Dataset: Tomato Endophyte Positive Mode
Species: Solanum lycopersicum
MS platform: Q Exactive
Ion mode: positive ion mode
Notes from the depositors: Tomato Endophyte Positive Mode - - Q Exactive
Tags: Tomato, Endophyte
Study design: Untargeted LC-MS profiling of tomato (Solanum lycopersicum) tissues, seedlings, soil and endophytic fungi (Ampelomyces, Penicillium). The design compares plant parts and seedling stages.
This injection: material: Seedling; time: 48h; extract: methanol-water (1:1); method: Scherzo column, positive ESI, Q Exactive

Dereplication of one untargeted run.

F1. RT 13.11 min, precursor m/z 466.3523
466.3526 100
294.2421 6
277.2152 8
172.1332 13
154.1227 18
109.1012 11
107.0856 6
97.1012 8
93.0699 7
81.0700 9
Ion formula probably C27H48NO5+.

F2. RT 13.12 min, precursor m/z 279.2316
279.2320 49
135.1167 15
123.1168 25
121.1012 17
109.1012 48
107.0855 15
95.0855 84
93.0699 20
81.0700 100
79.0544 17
Lipid FA 18:3 (C18H30O2, [M+H]+), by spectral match. The chain is known only by its carbons and double bonds. Belongs to fatty acid.

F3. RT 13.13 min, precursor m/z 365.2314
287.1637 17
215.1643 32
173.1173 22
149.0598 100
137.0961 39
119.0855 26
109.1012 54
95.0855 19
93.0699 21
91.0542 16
Main product ions: 215.1643 C12H23O3+, 173.1173 C9H17O3+, 149.0598 C9H9O2+, 137.0961 C9H13O+, 119.0855 C9H11+, 109.1012 C8H13+. Composition C21H33O5+; not identified further.

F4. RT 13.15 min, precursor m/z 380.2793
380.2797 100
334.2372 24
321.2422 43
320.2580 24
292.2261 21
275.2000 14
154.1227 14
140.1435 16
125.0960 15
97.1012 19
Main product ions: 321.2422 C20H33O3+, 320.2580 C20H34NO2+. Composition C22H38NO4+; not identified further.

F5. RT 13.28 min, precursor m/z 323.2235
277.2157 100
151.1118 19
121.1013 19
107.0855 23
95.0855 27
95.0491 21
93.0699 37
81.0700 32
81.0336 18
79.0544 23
Composition C19H31O4+; not identified further.

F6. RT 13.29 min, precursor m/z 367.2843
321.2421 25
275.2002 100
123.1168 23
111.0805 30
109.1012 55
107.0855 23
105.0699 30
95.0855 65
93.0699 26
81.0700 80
Fragment formulas: 111.0805 C7H11O+, 109.1012 C8H13+, 95.0855 C7H11+, 81.0700 C6H9+. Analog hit: FA 18:2;O3 | [M+H-H2O]+ | delta +56.0626 | +C4H8. Ion formula C22H39O4+. Probably C4H8 more (longer chain); the site is not known. The formula is firmer than the structure.

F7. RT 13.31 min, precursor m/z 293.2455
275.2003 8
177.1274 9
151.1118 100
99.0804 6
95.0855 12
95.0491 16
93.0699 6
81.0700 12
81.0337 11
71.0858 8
Fragments: 151.1118 C10H15O+, 95.0855 C7H11+, 95.0491 C6H7O+, 81.0700 C6H9+. Composition C19H33O2+; not identified further.

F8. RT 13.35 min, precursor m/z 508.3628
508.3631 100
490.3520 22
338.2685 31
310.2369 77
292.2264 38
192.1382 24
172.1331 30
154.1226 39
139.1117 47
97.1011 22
Ion formula probably C29H50NO6+.

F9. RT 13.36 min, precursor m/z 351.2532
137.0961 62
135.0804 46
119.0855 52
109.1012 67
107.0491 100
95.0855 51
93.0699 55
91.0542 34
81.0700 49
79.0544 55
Ion C21H35O4+, likely [M+H]+ of C21H34O4; structure open.

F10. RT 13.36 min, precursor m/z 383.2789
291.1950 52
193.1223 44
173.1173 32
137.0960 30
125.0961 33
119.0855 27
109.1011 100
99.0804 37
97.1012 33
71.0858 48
Fragment formulas: 109.1011 C8H13+, 71.0858 C5H11+. Composition C22H39O5+; not identified further. Class: Fatty Acyls.

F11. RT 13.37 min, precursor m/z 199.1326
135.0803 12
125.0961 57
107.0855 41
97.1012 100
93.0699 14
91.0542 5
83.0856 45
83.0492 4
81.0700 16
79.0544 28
Assigned ions: 125.0961 C8H13O+, 107.0855 C8H11+, 97.1012 C7H13+, 83.0856 C6H11+. Composition C11H19O3+; not identified further.
Ranked candidates for C11H20O4 [M+H-H2O]+: azelaic acid monoethyl ester, CCOC(=O)CCCCCCCC(=O)O, p=0.16; something else, p=0.84

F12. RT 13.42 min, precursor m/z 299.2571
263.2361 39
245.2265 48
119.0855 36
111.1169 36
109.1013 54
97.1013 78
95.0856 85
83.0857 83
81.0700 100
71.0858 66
Assigned ions: 109.1013 C8H13+, 97.1013 C7H13+, 95.0856 C7H11+, 83.0857 C6H11+, 81.0700 C6H9+, 71.0858 C5H11+. Composition C18H35O3+; not identified further.

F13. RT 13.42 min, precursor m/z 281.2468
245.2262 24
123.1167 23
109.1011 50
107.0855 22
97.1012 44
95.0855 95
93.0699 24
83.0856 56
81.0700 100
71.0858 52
Composition C18H33O2+; not identified further. Class: Fatty Acyls.

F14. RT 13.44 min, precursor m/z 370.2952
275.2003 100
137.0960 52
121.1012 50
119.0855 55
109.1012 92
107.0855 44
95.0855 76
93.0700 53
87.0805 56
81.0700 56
Assigned ions: 275.2003 C18H27O2+, 109.1012 C8H13+, 95.0855 C7H11+, 87.0805 C5H11O+. Composition C21H40NO4+; not identified further.

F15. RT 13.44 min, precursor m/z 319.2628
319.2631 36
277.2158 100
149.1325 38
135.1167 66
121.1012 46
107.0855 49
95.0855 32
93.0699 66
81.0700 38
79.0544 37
Composition C21H35O2+; not identified further.

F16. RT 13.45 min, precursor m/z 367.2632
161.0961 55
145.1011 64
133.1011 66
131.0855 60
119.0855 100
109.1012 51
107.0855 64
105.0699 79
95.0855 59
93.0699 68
Fragments: 119.0855 C9H11+, 105.0699 C8H9+. Composition C25H35O2+; not identified further. Class: Prenol lipids.
Ranked candidates: CC(C=O)=CC=CC=C(C)C=CC=C(C)C=CC1C(C)=CC(O)CC1(C)C as [M+H]+, p=0.19; CC(C=O)=CC=CC=C(C)C=CC=C(C)C=CC1(O)C(C)(C)CCCC1(C)O as [M+H-H2O]+, p=0.08; something else, p=0.73

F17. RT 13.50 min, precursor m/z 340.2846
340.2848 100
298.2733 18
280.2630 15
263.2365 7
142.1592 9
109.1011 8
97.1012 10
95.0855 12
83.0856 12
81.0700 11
Fragments: 298.2733 C18H36NO2+, 280.2630 C18H34NO+, 97.1012 C7H13+, 95.0855 C7H11+, 83.0856 C6H11+, 81.0700 C6H9+. Ion formula probably C20H38NO3+.

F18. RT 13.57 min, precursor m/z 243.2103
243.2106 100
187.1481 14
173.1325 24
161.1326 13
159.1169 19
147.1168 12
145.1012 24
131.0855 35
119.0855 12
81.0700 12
Composition C18H27+; not identified further.
Ranked candidates for C18H28O [M+H-H2O]+: CCC=CCC=CCC=CC=CC(O)CC=CCC (in silico), p=0.04; CCC=CCC=CC=CC(O)CC=CCC=CCC (in silico), p=0.03; CCC=CCC=CCC=CCC=CC=CC(O)CC (in silico), p=0.03; something else, p=0.90

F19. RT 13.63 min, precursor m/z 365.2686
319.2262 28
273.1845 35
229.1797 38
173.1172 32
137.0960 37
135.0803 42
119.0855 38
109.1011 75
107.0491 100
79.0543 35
Composition C22H37O4+; not identified further.

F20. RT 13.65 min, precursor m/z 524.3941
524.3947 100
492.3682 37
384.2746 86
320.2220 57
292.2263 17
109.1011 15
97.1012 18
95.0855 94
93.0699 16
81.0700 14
Composition C30H54NO6+; not identified further.

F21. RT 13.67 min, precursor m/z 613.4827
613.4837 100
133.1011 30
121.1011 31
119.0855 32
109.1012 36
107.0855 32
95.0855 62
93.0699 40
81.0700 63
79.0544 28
Ion C39H65O5+, likely [M+H]+ of C39H64O5; structure open. Class: Glycerolipids.

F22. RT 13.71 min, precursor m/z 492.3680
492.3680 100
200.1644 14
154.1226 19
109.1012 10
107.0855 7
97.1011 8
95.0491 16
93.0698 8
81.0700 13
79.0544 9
Main product ions: 154.1226 C9H16NO+, 95.0491 C6H7O+. Ion formula probably C29H50NO5+.

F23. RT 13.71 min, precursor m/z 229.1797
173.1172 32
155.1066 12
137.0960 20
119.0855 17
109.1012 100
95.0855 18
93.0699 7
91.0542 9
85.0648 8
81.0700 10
Fragments: 173.1172 C9H17O3+, 155.1066 C9H15O2+, 119.0855 C9H11+, 109.1012 C8H13+, 95.0855 C7H11+, 81.0700 C6H9+. Ion C13H25O3+, likely [M+H]+ of C13H24O3; structure open. Class: Fatty Acyls.
Ranked candidates for C13H24O3 [M+H]+: butyl 9-oxononanoate, CCCCOC(=O)CCCCCCCC=O, p=0.15; butyl 8-oxononanoate, CCCCOC(=O)CCCCCCC(C)=O, p=0.05; something else, p=0.80

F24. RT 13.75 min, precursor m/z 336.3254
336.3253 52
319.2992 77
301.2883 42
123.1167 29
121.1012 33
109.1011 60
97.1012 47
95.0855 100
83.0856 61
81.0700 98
Ion C22H42NO+, likely [M+H]+ of C22H41NO; structure open.

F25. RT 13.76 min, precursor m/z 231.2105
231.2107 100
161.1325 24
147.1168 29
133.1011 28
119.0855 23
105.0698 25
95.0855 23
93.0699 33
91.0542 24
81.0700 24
Fragments: 147.1168 C11H15+, 133.1011 C10H13+, 105.0698 C8H9+, 93.0699 C7H9+. Composition C17H27+; not identified further.

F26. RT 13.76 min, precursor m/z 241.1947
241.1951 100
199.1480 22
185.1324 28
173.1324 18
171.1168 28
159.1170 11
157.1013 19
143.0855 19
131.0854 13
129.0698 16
Composition C18H25+; not identified further.

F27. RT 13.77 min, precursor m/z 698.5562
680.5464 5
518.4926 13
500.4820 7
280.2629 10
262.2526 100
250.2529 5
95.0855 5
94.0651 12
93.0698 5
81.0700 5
Fragments: 518.4926 C34H64NO2+, 280.2629 C18H34NO+, 262.2526 C18H32N+, 94.0651 C6H8N+. Ion C40H76NO8+, likely [M+H]+ of C40H75NO8; structure open. Class: Sphingolipids.

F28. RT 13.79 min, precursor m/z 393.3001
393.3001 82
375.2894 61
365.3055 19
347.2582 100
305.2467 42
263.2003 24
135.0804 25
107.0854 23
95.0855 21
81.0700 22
Fragment formulas: 375.2894 C24H39O3+, 347.2582 C22H35O3+. Ion formula probably C24H41O4+.

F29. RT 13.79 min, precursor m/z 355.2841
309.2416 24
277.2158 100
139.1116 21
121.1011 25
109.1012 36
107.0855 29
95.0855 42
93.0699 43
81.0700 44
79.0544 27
Assigned ions: 277.2158 C18H29O2+, 93.0699 C7H9+, 81.0700 C6H9+. Ion C21H39O4+, likely [M+H]+ of C21H38O4; structure open. Class: Fatty Acyls.

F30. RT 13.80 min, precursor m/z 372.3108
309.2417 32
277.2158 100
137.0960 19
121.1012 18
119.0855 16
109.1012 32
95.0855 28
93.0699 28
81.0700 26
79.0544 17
Ion formula probably C21H42NO4+.

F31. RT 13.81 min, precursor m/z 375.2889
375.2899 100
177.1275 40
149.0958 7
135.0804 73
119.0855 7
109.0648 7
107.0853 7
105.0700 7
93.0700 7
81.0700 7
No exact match. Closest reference: 5-(1,2,4a,5-tetramethyl-7-oxo-3,4,8,8a-tetrahydro-2H-naphthalen-1-yl)-3-methylpentanoic acid, CC1=CC(=O)CC2C1(C)CCC(C)C2(C)CCC(C)CC(=O)O ([M+H]+ 321.2424), shifted by +54.0470 (+C4H6). That gives C24H38O3 ([M+H]+). The formula is firmer than the structure. May be an in-source fragment of F28.

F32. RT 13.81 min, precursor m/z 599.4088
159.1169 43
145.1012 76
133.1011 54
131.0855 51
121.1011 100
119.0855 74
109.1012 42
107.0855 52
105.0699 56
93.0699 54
Composition C40H55O4+; not identified further. Class: Prenol lipids.

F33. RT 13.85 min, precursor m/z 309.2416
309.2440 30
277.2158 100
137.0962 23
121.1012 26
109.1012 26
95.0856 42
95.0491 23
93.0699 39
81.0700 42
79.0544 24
Fragment formulas: 277.2158 C18H29O2+, 95.0856 C7H11+, 81.0700 C6H9+. Composition C19H33O3+; not identified further. Class: Fatty Acyls. Co-elutes with F29, which gives this ion as a fragment: possibly formed in the source.

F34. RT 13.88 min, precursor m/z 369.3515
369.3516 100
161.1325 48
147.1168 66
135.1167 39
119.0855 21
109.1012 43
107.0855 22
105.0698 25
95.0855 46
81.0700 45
Composition C27H45+; not identified further. Class: Steroids and steroid derivatives.

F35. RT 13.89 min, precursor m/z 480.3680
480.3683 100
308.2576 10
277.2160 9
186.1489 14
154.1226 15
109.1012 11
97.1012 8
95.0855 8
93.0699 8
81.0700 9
C28H50NO5+ fits the precursor and fragments; [M+H]+ of C28H49NO5. Structure not assigned.

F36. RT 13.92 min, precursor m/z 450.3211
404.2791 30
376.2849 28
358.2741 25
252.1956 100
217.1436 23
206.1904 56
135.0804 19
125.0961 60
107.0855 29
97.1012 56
Composition C26H44NO5+; not identified further.

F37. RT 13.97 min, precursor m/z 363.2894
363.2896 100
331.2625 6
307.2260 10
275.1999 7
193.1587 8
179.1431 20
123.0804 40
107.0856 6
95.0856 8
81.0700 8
Assigned ions: 307.2260 C19H31O3+, 193.1587 C13H21O+, 179.1431 C12H19O+, 123.0804 C8H11O+, 95.0856 C7H11+, 81.0700 C6H9+. Ion formula probably C23H39O3+.
Ranked candidates for C23H38O3 [M+H]+: methyl 11-(3,4-dimethyl-5-pentylfuran-2-yl)undec-10-enoate, CCCCCc1oc(C=CCCCCCCCCC(=O)OC)c(C)c1C, p=0.16; something else, p=0.84

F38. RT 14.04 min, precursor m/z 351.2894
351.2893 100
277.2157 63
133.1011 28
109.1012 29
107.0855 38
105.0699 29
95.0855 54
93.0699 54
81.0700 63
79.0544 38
Level 3: related to FA 18:3;O, with +C4H8 (+56.0626 Da). Formula C22H38O3, [M+H]+. Suggests C4H8 more (longer chain). The formula is firmer than the structure.
